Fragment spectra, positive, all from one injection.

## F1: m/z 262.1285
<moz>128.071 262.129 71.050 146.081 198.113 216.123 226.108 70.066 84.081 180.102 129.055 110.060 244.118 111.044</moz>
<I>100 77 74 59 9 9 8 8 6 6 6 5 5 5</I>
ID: The ion is C11H20NO6+. Retention 107 s.
Annotated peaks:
m/z 70.066 C4H8N+
m/z 71.050 C4H7O+
m/z 84.081 C5H10N+
m/z 110.060 C6H8NO+
m/z 111.044 C6H7O2+
m/z 128.071 C6H10NO2+
m/z 129.055 C6H9O3+
m/z 146.081 C6H12NO3+
m/z 180.102 C10H14NO2+ (CH6O4 lost)
m/z 198.113 C10H16NO3+ (CH2O2 + H2O lost)
m/z 216.123 C10H18NO4+ (CH2O2 lost)
m/z 226.108 C11H16NO4+ (2 H2O lost)
m/z 244.118 C11H18NO5+ (H2O lost)
m/z 262.129 precursor

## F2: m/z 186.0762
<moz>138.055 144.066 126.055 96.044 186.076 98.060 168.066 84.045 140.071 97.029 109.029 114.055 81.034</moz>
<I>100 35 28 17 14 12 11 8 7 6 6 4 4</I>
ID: The ion is C8H12NO4+. Likely class: Organooxygen compounds. Retention 95 s.
Structure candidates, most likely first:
N-acetylglucosamine, CC(=O)NC1C(O)OC(CO)C(O)C1O as [M+H-2H2O]+: 0.30
N-Acetyl-D-Mannosamine, CC(=O)NC(C=O)C(O)C(O)C(O)CO as [M+H-2H2O]+: 0.13
CC(=O)NC1C2OCC(O2)C(O)C1O as [M+H-H2O]+: 0.09
2-Acetamidoglucal, CC(=O)NC1=COC(CO)C(O)C1O as [M+H-H2O]+: 0.08
CC(=O)NC1=CC(O)C(CO)OC1O as [M+H-H2O]+: 0.06
other: 0.34
Annotated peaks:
m/z 81.034 C5H5O+
m/z 84.045 C4H6NO+
m/z 96.044 C5H6NO+ (C3H6O3 lost)
m/z 97.029 C5H5O2+ (C3H7NO2 lost)
m/z 98.060 C5H8NO+ (C3H4O3 lost)
m/z 109.029 C6H5O2+ (C2H7NO2 lost)
m/z 114.055 C5H8NO2+ (C3H4O2 lost)
m/z 126.055 C6H8NO2+ (C2H4O2 lost)
m/z 138.055 C7H8NO2+ (CH4O2 lost)
m/z 140.071 C7H10NO2+ (CH2O2 lost)
m/z 144.066 C6H10NO3+ (C2H2O lost)
m/z 168.066 C8H10NO3+ (H2O lost)
m/z 186.076 precursor

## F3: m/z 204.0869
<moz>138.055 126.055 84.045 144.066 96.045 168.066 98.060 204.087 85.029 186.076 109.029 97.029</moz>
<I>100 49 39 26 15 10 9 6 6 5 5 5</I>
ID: [M+H-H2O]+ of N-acetylglucosamine (C8H15NO6); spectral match. CC(=O)NC1C(O)OC(CO)C(O)C1O The spectrum does not separate it from N-Acetyl-D-Mannosamine (CC(O)=NC(C=O)C(O)C(O)C(O)CO). (Organic oxygen compounds / Organooxygen compounds). Retention 117 s.
Annotated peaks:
m/z 84.045 C4H6NO+
m/z 96.045 C5H6NO+
m/z 97.029 C5H5O2+
m/z 98.060 C5H8NO+
m/z 109.029 C6H5O2+ (C2H9NO3 lost)
m/z 126.055 C6H8NO2+ (C2H6O3 lost)
m/z 138.055 C7H8NO2+ (CH6O3 lost)
m/z 144.066 C6H10NO3+ (C2H4O2 lost)
m/z 168.066 C8H10NO3+ (2 H2O lost)
m/z 186.076 C8H12NO4+ (H2O lost)
m/z 204.087 precursor

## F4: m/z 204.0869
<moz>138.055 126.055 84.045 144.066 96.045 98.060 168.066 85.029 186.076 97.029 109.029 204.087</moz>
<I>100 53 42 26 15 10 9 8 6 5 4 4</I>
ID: C8H15NO6, seen as [M+H-H2O]+. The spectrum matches N-acetylglucosamine, CC(=O)NC1C(O)OC(CO)C(O)C1O (MSI level 2). Ambiguous: N-Acetyl-D-Mannosamine (CC(O)=NC(C=O)C(O)C(O)C(O)CO) fits too. (Organooxygen compounds). Retention 108 s.
Annotated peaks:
m/z 84.045 C4H6NO+
m/z 96.045 C5H6NO+
m/z 97.029 C5H5O2+
m/z 98.060 C5H8NO+
m/z 109.029 C6H5O2+ (C2H9NO3 lost)
m/z 126.055 C6H8NO2+ (C2H6O3 lost)
m/z 138.055 C7H8NO2+ (CH6O3 lost)
m/z 144.066 C6H10NO3+ (C2H4O2 lost)
m/z 168.066 C8H10NO3+ (2 H2O lost)
m/z 186.076 C8H12NO4+ (H2O lost)
m/z 204.087 precursor

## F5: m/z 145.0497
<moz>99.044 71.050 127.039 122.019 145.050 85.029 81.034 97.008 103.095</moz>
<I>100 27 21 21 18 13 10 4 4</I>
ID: The ion is C6H9O4+. Retention 127 s.
Annotated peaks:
m/z 71.050 C4H7O+ (C2H2O3 lost)
m/z 81.034 C5H5O+ (CH2O2 + H2O lost)
m/z 85.029 C4H5O2+ (C2H4O2 lost)
m/z 99.044 C5H7O2+ (CH2O2 lost)
m/z 127.039 C6H7O3+ (H2O lost)
m/z 145.050 precursor

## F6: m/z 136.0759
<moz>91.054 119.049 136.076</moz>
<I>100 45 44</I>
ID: The ion is C8H10NO+. Retention 120 s.
Annotated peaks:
m/z 91.054 C7H7+ (CH3NO lost)
m/z 119.049 C8H7O+ (NH3 lost)
m/z 136.076 precursor

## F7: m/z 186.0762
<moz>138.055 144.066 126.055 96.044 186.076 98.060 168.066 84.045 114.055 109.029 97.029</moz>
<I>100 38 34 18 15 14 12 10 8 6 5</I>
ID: The ion is C8H12NO4+. Likely class: Organooxygen compounds. Retention 123 s.
Structure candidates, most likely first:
N-acetylglucosamine, CC(=O)NC1C(O)OC(CO)C(O)C1O as [M+H-2H2O]+: 0.30
N-Acetyl-D-Mannosamine, CC(=O)NC(C=O)C(O)C(O)C(O)CO as [M+H-2H2O]+: 0.13
CC(=O)NC1C2OCC(O2)C(O)C1O as [M+H-H2O]+: 0.09
2-Acetamidoglucal, CC(=O)NC1=COC(CO)C(O)C1O as [M+H-H2O]+: 0.08
CC(=O)NC1=CC(O)C(CO)OC1O as [M+H-H2O]+: 0.06
other: 0.34
Annotated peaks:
m/z 84.045 C4H6NO+
m/z 96.044 C5H6NO+ (C3H6O3 lost)
m/z 97.029 C5H5O2+ (C3H7NO2 lost)
m/z 98.060 C5H8NO+ (C3H4O3 lost)
m/z 109.029 C6H5O2+ (C2H7NO2 lost)
m/z 114.055 C5H8NO2+ (C3H4O2 lost)
m/z 126.055 C6H8NO2+ (C2H4O2 lost)
m/z 138.055 C7H8NO2+ (CH4O2 lost)
m/z 144.066 C6H10NO3+ (C2H2O lost)
m/z 168.066 C8H10NO3+ (H2O lost)
m/z 186.076 precursor

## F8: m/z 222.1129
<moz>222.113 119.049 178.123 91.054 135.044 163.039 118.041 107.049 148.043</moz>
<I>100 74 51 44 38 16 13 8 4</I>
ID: The ion is C12H16NO3+. Retention 131 s.
Annotated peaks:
m/z 91.054 C7H7+
m/z 107.049 C7H7O+
m/z 118.041 C8H6O+•
m/z 119.049 C8H7O+
m/z 135.044 C8H7O2+ (C4H9NO lost)
m/z 163.039 C9H7O3+ (C3H9N lost)
m/z 178.123 C11H16NO+ (CO2 lost)
m/z 222.113 precursor

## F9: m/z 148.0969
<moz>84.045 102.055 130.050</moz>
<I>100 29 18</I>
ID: The ion is C6H14NO3+. Retention 93 s.
Annotated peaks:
m/z 84.045 C4H6NO+ (C2H8O2 lost)
m/z 102.055 C4H8NO2+ (C2H6O lost)

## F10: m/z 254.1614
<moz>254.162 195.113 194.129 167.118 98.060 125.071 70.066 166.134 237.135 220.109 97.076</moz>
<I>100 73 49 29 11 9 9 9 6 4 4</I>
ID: The ion is C11H20N5O2+. Likely class: Carboxylic acids and derivatives. Retention 122 s.
Annotated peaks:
m/z 70.066 C4H8N+
m/z 97.076 C5H9N2+
m/z 98.060 C5H8NO+
m/z 125.071 C6H9N2O+
m/z 166.134 C9H16N3+ (C2H4N2O2 lost)
m/z 167.118 C9H15N2O+ (C2H5N3O lost)
m/z 194.129 C10H16N3O+ (CH4N2O lost)
m/z 195.113 C10H15N2O2+ (CH5N3 lost)
m/z 237.135 C11H17N4O2+ (NH3 lost)
m/z 254.162 precursor

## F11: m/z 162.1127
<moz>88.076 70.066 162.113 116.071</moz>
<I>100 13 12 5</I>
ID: The ion is C7H16NO3+. Likely class: Carboxylic acids and derivatives. Retention 99 s.
Annotated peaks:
m/z 70.066 C4H8N+ (C3H8O3 lost)
m/z 88.076 C4H10NO+ (C3H6O2 lost)
m/z 116.071 C5H10NO2+ (C2H6O lost)
m/z 162.113 precursor

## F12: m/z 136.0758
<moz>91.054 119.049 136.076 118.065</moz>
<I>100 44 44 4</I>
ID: The ion is C8H10NO+. Retention 130 s.
Annotated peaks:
m/z 91.054 C7H7+ (CH3NO lost)
m/z 118.065 C8H8N+ (H2O lost)
m/z 119.049 C8H7O+ (NH3 lost)
m/z 136.076 precursor

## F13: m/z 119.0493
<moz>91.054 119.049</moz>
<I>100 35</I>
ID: The ion is C8H7O+. Retention 125 s.
Structure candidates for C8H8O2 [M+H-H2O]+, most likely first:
Phenylacetic acid, O=C(O)Cc1ccccc1: 0.25
other: 0.75
Annotated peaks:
m/z 91.054 C7H7+ (CO lost)
m/z 119.049 precursor

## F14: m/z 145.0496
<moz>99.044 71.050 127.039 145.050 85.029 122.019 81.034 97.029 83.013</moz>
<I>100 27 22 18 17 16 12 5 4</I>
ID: The ion is C6H9O4+. Retention 118 s.
Annotated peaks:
m/z 71.050 C4H7O+ (C2H2O3 lost)
m/z 81.034 C5H5O+ (CH2O2 + H2O lost)
m/z 83.013 C4H3O2+ (C2H6O2 lost)
m/z 85.029 C4H5O2+ (C2H4O2 lost)
m/z 97.029 C5H5O2+ (CH4O2 lost)
m/z 99.044 C5H7O2+ (CH2O2 lost)
m/z 127.039 C6H7O3+ (H2O lost)
m/z 145.050 precursor

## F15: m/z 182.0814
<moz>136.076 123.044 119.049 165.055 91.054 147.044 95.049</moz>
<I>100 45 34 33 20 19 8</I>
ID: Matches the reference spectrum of Tyrosine. Formula C9H11NO3, ion [M+H]+, structure NC(Cc1ccc(O)cc1)C(=O)O. Compound class: Organic acids and derivatives / Carboxylic acids and derivatives. Retention 116 s.
Annotated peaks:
m/z 91.054 C7H7+ (C2H5NO3 lost)
m/z 95.049 C6H7O+ (C3H5NO2 lost)
m/z 119.049 C8H7O+ (CH5NO2 lost)
m/z 123.044 C7H7O2+ (C2H5NO lost)
m/z 136.076 C8H10NO+ (CH2O2 lost)
m/z 147.044 C9H7O2+ (H2O + NH3 lost)
m/z 165.055 C9H9O3+ (NH3 lost)

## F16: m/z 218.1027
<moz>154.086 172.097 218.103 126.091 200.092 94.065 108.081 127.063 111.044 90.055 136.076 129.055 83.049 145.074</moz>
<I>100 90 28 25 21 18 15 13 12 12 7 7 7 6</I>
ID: Likely formula C9H15NO5 ([M+H]+, ion C9H16NO5+). Likely class: Carboxylic acids and derivatives. Retention 98 s.
Structure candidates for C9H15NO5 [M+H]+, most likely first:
CC(=O)C(C)NC(CCC(=O)O)C(=O)O (in silico): 0.18
other: 0.82
Annotated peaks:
m/z 83.049 C5H7O+
m/z 90.055 C3H8NO2+
m/z 94.065 C6H8N+
m/z 108.081 C7H10N+
m/z 111.044 C6H7O2+
m/z 126.091 C7H12NO+ (C2H4O4 lost)
m/z 129.055 C6H9O3+ (C3H7NO2 lost)
m/z 136.076 C8H10NO+ (CH6O4 lost)
m/z 154.086 C8H12NO2+ (CH2O2 + H2O lost)
m/z 172.097 C8H14NO3+ (CH2O2 lost)
m/z 200.092 C9H14NO4+ (H2O lost)
m/z 218.103 precursor

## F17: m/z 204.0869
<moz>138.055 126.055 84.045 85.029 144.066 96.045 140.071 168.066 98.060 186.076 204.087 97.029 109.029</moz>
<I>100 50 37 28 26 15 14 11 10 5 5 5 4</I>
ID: The ion is C8H14NO5+. Likely class: Organooxygen compounds. Retention 99 s.
Annotated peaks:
m/z 84.045 C4H6NO+
m/z 85.029 C4H5O2+
m/z 96.045 C5H6NO+
m/z 97.029 C5H5O2+
m/z 98.060 C5H8NO+
m/z 109.029 C6H5O2+ (C2H9NO3 lost)
m/z 126.055 C6H8NO2+ (C2H6O3 lost)
m/z 138.055 C7H8NO2+ (CH6O3 lost)
m/z 140.071 C7H10NO2+ (CH2O2 + H2O lost)
m/z 144.066 C6H10NO3+ (C2H4O2 lost)
m/z 168.066 C8H10NO3+ (2 H2O lost)
m/z 186.076 C8H12NO4+ (H2O lost)
m/z 204.087 precursor

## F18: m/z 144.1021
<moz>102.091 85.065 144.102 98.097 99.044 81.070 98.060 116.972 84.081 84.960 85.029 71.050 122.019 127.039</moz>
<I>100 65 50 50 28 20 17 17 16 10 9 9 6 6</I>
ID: The ion is C7H14NO2+. Retention 128 s.
Annotated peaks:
m/z 71.050 C4H7O+ (C3H7NO lost)
m/z 81.070 C6H9+ (CH5NO2 lost)
m/z 84.081 C5H10N+ (C2H4O2 lost)
m/z 85.029 C4H5O2+ (C3H9N lost)
m/z 85.065 C5H9O+ (C2H5NO lost)
m/z 98.060 C5H8NO+ (C2H6O lost)
m/z 98.097 C6H12N+ (CH2O2 lost)
m/z 99.044 C5H7O2+ (C2H7N lost)
m/z 102.091 C5H12NO+ (C2H2O lost)
m/z 144.102 precursor

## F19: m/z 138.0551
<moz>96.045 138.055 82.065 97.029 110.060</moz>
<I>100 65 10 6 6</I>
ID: The ion is C7H8NO2+. May be an in-source fragment. Retention 91 s.
Annotated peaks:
m/z 82.065 C5H8N+ (C2O2 lost)
m/z 96.045 C5H6NO+ (C2H2O lost)
m/z 97.029 C5H5O2+ (C2H3N lost)
m/z 110.060 C6H8NO+ (CO lost)
m/z 138.055 precursor

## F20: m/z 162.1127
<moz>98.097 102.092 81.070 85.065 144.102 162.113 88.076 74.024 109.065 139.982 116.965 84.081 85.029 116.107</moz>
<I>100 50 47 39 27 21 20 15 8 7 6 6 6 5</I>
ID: The ion is C7H16NO3+. Retention 124 s.
Annotated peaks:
m/z 74.024 C2H4NO2+ (C5H12O lost)
m/z 81.070 C6H9+ (CH7NO3 lost)
m/z 84.081 C5H10N+ (C2H6O3 lost)
m/z 85.029 C4H5O2+ (C3H11NO lost)
m/z 85.065 C5H9O+ (C2H7NO2 lost)
m/z 88.076 C4H10NO+ (C3H6O2 lost)
m/z 98.097 C6H12N+ (CH2O2 + H2O lost)
m/z 102.092 C5H12NO+ (C2H4O2 lost)
m/z 109.065 C7H9O+ (2 H2O + NH3 lost)
m/z 116.107 C6H14NO+ (CH2O2 lost)
m/z 144.102 C7H14NO2+ (H2O lost)
m/z 162.113 precursor

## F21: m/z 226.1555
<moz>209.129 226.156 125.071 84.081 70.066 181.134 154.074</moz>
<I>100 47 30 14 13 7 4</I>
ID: Likely formula C11H19N3O2 ([M+H]+, ion C11H20N3O2+). Likely class: Carboxylic acids and derivatives. Retention 112 s.
Structure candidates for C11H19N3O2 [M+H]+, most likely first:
NCCCCC1NC(=O)C2CCCN2C1=O: 0.30
other: 0.70
Annotated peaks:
m/z 70.066 C4H8N+
m/z 84.081 C5H10N+
m/z 125.071 C6H9N2O+
m/z 181.134 C10H17N2O+ (CH3NO lost)
m/z 209.129 C11H17N2O2+ (NH3 lost)
m/z 226.156 precursor

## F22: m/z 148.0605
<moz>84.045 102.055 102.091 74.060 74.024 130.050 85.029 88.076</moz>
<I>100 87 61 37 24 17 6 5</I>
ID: Likely formula C5H9NO4 ([M+H]+, ion C5H10NO4+). Likely class: Carboxylic acids and derivatives. Retention 106 s.
Structure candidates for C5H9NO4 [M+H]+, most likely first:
threo-beta-Methylaspartic acid, CC(C(=O)O)C(N)C(=O)O: 0.24
2-amino-4-hydroxy-3-oxopentanoic acid, CC(O)C(=O)C(N)C(=O)O: 0.17
2-formamido-3-hydroxybutanoic acid, CC(O)C(NC=O)C(=O)O: 0.06
glutamic acid, NC(CCC(=O)O)C(=O)O: 0.03
other: 0.50
Annotated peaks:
m/z 74.024 C2H4NO2+ (C3H6O2 lost)
m/z 74.060 C3H8NO+ (C2H2O3 lost)
m/z 84.045 C4H6NO+ (CH2O2 + H2O lost)
m/z 85.029 C4H5O2+ (CH5NO2 lost)
m/z 102.055 C4H8NO2+ (CH2O2 lost)
m/z 130.050 C5H8NO3+ (H2O lost)

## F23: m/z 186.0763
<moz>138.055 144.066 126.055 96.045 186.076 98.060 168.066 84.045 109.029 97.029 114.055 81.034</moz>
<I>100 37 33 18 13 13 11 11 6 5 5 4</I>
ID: The ion is C8H12NO4+. Likely class: Organooxygen compounds. Retention 114 s.
Structure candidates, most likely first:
N-acetylglucosamine, CC(=O)NC1C(O)OC(CO)C(O)C1O as [M+H-2H2O]+: 0.30
N-Acetyl-D-Mannosamine, CC(=O)NC(C=O)C(O)C(O)C(O)CO as [M+H-2H2O]+: 0.13
CC(=O)NC1C2OCC(O2)C(O)C1O as [M+H-H2O]+: 0.09
2-Acetamidoglucal, CC(=O)NC1=COC(CO)C(O)C1O as [M+H-H2O]+: 0.08
CC(=O)NC1=CC(O)C(CO)OC1O as [M+H-H2O]+: 0.06
other: 0.34
Annotated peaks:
m/z 81.034 C5H5O+
m/z 84.045 C4H6NO+
m/z 96.045 C5H6NO+ (C3H6O3 lost)
m/z 97.029 C5H5O2+ (C3H7NO2 lost)
m/z 98.060 C5H8NO+ (C3H4O3 lost)
m/z 109.029 C6H5O2+ (C2H7NO2 lost)
m/z 114.055 C5H8NO2+ (C3H4O2 lost)
m/z 126.055 C6H8NO2+ (C2H4O2 lost)
m/z 138.055 C7H8NO2+ (CH4O2 lost)
m/z 144.066 C6H10NO3+ (C2H2O lost)
m/z 168.066 C8H10NO3+ (H2O lost)
m/z 186.076 precursor

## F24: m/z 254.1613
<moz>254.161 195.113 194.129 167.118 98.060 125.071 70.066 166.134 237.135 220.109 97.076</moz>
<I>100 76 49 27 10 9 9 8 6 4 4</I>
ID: The ion is C11H20N5O2+. Likely class: Carboxylic acids and derivatives. Retention 130 s.
Annotated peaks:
m/z 70.066 C4H8N+
m/z 97.076 C5H9N2+
m/z 98.060 C5H8NO+
m/z 125.071 C6H9N2O+
m/z 166.134 C9H16N3+ (C2H4N2O2 lost)
m/z 167.118 C9H15N2O+ (C2H5N3O lost)
m/z 194.129 C10H16N3O+ (CH4N2O lost)
m/z 195.113 C10H15N2O2+ (CH5N3 lost)
m/z 237.135 C11H17N4O2+ (NH3 lost)
m/z 254.161 precursor

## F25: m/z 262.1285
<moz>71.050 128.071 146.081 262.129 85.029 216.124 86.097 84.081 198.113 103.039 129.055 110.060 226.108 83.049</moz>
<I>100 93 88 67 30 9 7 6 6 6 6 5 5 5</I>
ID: The ion is C11H20NO6+. Retention 118 s.
Annotated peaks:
m/z 71.050 C4H7O+
m/z 83.049 C5H7O+
m/z 84.081 C5H10N+
m/z 85.029 C4H5O2+
m/z 86.097 C5H12N+
m/z 103.039 C4H7O3+
m/z 110.060 C6H8NO+
m/z 128.071 C6H10NO2+
m/z 129.055 C6H9O3+
m/z 146.081 C6H12NO3+
m/z 198.113 C10H16NO3+ (CH2O2 + H2O lost)
m/z 216.124 C10H18NO4+ (CH2O2 lost)
m/z 226.108 C11H16NO4+ (2 H2O lost)
m/z 262.129 precursor

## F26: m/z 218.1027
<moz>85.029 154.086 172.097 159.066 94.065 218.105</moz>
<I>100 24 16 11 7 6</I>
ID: Likely formula C9H15NO5 ([M+H]+, ion C9H16NO5+). Likely class: Carboxylic acids and derivatives. Retention 107 s.
Structure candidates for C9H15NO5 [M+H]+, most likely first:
CC(=O)C(CCC(=O)O)NC(C)C(=O)O (in silico): 0.19
other: 0.81
Annotated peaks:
m/z 85.029 C4H5O2+
m/z 94.065 C6H8N+
m/z 154.086 C8H12NO2+ (CH2O2 + H2O lost)
m/z 159.066 C7H11O4+ (C2H5NO lost)
m/z 172.097 C8H14NO3+ (CH2O2 lost)
m/z 218.105 precursor

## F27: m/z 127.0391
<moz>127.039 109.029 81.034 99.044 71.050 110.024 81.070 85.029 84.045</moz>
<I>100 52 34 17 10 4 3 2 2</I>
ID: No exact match. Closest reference: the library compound, Cc1cc(O)c(C)o1 ([M+H]+ 113.0597), shifted by +13.9793 (+O -H2). (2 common, 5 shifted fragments) Formula C6H6O3, [M+H]+. Suggests CH2 oxidized to a carbonyl. The link is tentative. Retention 122 s.
Annotated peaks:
m/z 71.050 C4H7O+ (C2O2 lost)
m/z 81.034 C5H5O+ (CH2O2 lost)
m/z 85.029 C4H5O2+ (C2H2O lost)
m/z 99.044 C5H7O2+ (CO lost)
m/z 109.029 C6H5O2+ (H2O lost)
m/z 127.039 precursor

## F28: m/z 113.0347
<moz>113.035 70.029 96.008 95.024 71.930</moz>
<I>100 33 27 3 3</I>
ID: Putatively Uracil (C4H4N2O2, [M+H]+): O=c1cc[nH]c(=O)[nH]1. (Organoheterocyclic compounds > Diazines). Retention 129 s.
Annotated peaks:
m/z 70.029 C3H4NO+ (HNCO lost)
m/z 95.024 C4H3N2O+ (H2O lost)
m/z 96.008 C4H2NO2+ (NH3 lost)
m/z 113.035 precursor

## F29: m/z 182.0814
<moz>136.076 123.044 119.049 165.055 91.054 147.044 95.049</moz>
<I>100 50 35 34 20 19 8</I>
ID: The ion is C9H12NO3+. Likely class: Carboxylic acids and derivatives. Retention 125 s.
Annotated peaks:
m/z 91.054 C7H7+ (C2H5NO3 lost)
m/z 95.049 C6H7O+ (C3H5NO2 lost)
m/z 119.049 C8H7O+ (CH5NO2 lost)
m/z 123.044 C7H7O2+ (C2H5NO lost)
m/z 136.076 C8H10NO+ (CH2O2 lost)
m/z 147.044 C9H7O2+ (H2O + NH3 lost)
m/z 165.055 C9H9O3+ (NH3 lost)

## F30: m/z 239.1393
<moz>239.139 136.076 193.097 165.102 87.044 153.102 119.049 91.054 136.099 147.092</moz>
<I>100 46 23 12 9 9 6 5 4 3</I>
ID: The ion is C12H19N2O3+. Retention 129 s.
Annotated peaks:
m/z 87.044 C4H7O2+
m/z 91.054 C7H7+
m/z 119.049 C8H7O+
m/z 136.076 C8H10NO+
m/z 147.092 C9H11N2+ (C3H8O3 lost)
m/z 153.102 C8H13N2O+ (C4H6O2 lost)
m/z 165.102 C9H13N2O+ (C3H6O2 lost)
m/z 193.097 C10H13N2O2+ (C2H6O lost)
m/z 239.139 precursor

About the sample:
Sample origin: Penicillium
MS platform: Q Exactive
Preparation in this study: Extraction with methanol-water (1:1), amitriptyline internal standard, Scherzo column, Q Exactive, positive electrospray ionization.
This injection: material: fungal Mycelia; method: Scherzo column, positive ESI, Q Exactive; extract: methanol-water (1:1); time: 24 h
Title: Tomato Endophyte Positive Mode
